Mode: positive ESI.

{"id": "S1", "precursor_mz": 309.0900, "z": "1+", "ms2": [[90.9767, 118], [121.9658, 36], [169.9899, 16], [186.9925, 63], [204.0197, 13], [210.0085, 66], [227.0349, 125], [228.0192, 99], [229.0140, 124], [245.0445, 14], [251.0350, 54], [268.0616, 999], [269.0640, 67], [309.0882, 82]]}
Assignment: Unassigned. Retention time: 11.8 min.

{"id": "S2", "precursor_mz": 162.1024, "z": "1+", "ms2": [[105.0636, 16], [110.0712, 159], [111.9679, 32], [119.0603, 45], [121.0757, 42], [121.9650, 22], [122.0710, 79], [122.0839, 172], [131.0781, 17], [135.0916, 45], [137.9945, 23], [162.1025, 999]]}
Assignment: Likely formula C9H11N3 ([M+H]+, ion C9H12N3+). (p = 0.78). Retention time: 11.7 min.
Annotated peaks: 162.1025 precursor | 135.0916 C8H11N2+ | 122.0839 C7H10N2+• | 122.0710 C6H8N3+ | 121.0757 C7H9N2+ | 119.0603 C7H7N2+ | 110.0712 C5H8N3+

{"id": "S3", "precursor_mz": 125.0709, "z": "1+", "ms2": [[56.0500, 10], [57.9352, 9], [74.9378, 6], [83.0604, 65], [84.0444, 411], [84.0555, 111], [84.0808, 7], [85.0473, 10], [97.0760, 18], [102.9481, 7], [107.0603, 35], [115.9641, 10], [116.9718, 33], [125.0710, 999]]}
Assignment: Ion formula C6H9N2O+; adduct and structure open. Class: Diazines. (p = 1.00). Retention time: 11.8 min.
Annotated peaks: 125.0710 precursor | 107.0603 C6H7N2+ | 97.0760 C5H9N2+ | 84.0444 C4H6NO+ | 83.0604 C4H7N2+

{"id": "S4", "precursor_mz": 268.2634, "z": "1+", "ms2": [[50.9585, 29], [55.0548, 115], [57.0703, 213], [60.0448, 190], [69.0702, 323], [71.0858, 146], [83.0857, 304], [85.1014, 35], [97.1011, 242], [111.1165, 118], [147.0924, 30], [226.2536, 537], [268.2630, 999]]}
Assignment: Ion formula C17H34NO+; adduct and structure open. (p = 1.00). Retention time: 11.8 min.
Annotated peaks: 268.2630 precursor | 226.2536 C15H32N+ | 111.1165 C8H15+ | 97.1011 C7H13+ | 85.1014 C6H13+ | 83.0857 C6H11+ | 71.0858 C5H11+ | 69.0702 C5H9+ | 60.0448 C2H6NO+ | 57.0703 C4H9+ | 55.0548 C4H7+

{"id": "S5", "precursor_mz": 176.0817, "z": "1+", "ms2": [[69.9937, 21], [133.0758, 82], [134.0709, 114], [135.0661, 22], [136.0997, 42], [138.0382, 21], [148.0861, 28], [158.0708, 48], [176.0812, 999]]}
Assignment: Ion formula C9H10N3O+; adduct and structure open. (p = 1.00). Retention time: 11.7 min.
Annotated peaks: 176.0812 precursor | 158.0708 C9H8N3+ | 148.0861 C8H10N3+ | 134.0709 C7H8N3+ | 133.0758 C8H9N2+

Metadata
Acquired on: Q Exactive
Method: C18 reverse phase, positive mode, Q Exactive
Run type: blank
Title: ONR Primary - Stool
